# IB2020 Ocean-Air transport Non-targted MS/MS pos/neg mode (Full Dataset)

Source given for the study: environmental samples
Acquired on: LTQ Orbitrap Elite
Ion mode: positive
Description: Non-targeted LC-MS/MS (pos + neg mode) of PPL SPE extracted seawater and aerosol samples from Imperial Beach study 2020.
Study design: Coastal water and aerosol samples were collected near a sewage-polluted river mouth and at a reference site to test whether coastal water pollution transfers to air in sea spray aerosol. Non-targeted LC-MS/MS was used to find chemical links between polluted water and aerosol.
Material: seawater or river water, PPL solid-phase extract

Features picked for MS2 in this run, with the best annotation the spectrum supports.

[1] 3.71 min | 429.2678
207.1214 (682) (C9H19O5+)
189.1109 (317)
177.1111 (421)
163.0955 (928) (C7H15O4+)
159.1004 (353)
151.0955 (582) (C6H15O4+)
147.1006 (1472) (C7H15O3+)
146.0882 (392)
145.0850 (5015) (C7H13O3+)
134.0883 (436)
133.0850 (6787) (C6H13O3+)
119.0694 (383)
115.0745 (403) (C6H11O2+)
107.0694 (898) (C4H11O3+)
103.0745 (2030) (C5H11O2+)
102.0622 (336)
101.0589 (6968) (C5H9O2+)
99.0433 (1451) (C5H7O2+)
90.0622 (353)
89.0589 (10000) (C4H9O2+)
87.0433 (1078) (C4H7O2+)
59.0486 (1197) (C3H7O+)
57.0329 (724) (C3H5O+)
Best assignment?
C19H41O10+; most likely C19H40O10 as [M+H]+. No structure assigned.
Candidates for C19H40O10 [M+H]+, with the chance of each: nonaethylene glycol monomethyl ether, COCCOCCOCCOCCOCCOCCOCCOCCOCCO, p=0.11; something else, p=0.89

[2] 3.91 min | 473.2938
207.1214 (398)
177.1109 (629)
163.0954 (383)
151.0954 (437)
147.1005 (1216) (C7H15O3+)
145.0849 (3511) (C7H13O3+)
134.0882 (569)
133.0849 (8677) (C6H13O3+)
131.0693 (355) (C6H11O3+)
107.0693 (759) (C4H11O3+)
103.0744 (1342) (C5H11O2+)
101.0588 (4290) (C5H9O2+)
99.0432 (1069)
90.0621 (382)
89.0589 (10000) (C4H9O2+)
87.0433 (1379) (C4H7O2+)
59.0485 (828) (C3H7O+)
57.0329 (352) (C3H5O+)
What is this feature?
Level 3: related to the [M+H]+ ion of undecaethylene glycol, OCCOCCOCCOCCOCCOCCOCCOCCOCCOCCOCCO, with -CH2O (-30.0106 Da). That gives C21H44O11 ([M+H]+). The formula is firmer than the structure.

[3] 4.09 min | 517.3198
177.1112 (1037)
151.0957 (443) (C6H15O4+)
147.1007 (950) (C7H15O3+)
145.0850 (2913) (C7H13O3+)
133.0850 (9946) (C6H13O3+)
131.0694 (405) (C6H11O3+)
107.0692 (815) (C4H11O3+)
103.0747 (845) (C5H11O2+)
101.0588 (3608) (C5H9O2+)
99.0435 (1016) (C5H7O2+)
89.0589 (10000) (C4H9O2+)
87.0432 (1115) (C4H7O2+)
59.0490 (620) (C3H7O+)
Which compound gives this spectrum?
Ion formula C23H49O12+; adduct and structure open. Class: Organooxygen compounds.

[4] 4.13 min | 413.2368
395.1481 (693)
176.0174 (412)
169.0726 (447)
167.7894 (450)
150.9682 (453)
133.0843 (1556) (C6H13O3+)
129.9979 (404)
89.0591 (1831) (C4H9O2+)
87.0432 (10000) (C4H7O2+)
70.0581 (488)
Which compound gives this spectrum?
C18H37O10+; most likely C18H36O10 as [M+H]+. No structure assigned.
Candidates for C18H36O10 [M+H]+, with the chance of each: CC(=O)OCCOCCOCCOCCOCCOCCOCCOCCO (in silico), p=0.15; OCCOCCOCCOC=COCCOCCOCCOCCOCCO, p=0.08; COC(=O)CCOCCOCCOCCOCCOCCOCCOCCO, p=0.07; something else, p=0.70

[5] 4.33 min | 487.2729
207.1217 (676) (C9H19O5+)
177.1100 (704)
163.0954 (750) (C7H15O4+)
161.0794 (594) (C7H13O4+)
151.0961 (425) (C6H15O4+)
147.1005 (872) (C7H15O3+)
145.0850 (3757) (C7H13O3+)
133.0850 (8110) (C6H13O3+)
131.0693 (352)
119.0694 (329)
117.0537 (9033) (C5H9O3+)
115.0746 (305)
107.0694 (677) (C4H11O3+)
103.0746 (1104) (C5H11O2+)
101.0589 (4905) (C5H9O2+)
99.0432 (1379) (C5H7O2+)
89.0589 (10000) (C4H9O2+)
87.0432 (1125) (C4H7O2+)
59.0486 (1405) (C3H7O+)
57.0330 (535) (C3H5O+)
What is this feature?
Ion formula C21H43O12+; adduct and structure open.
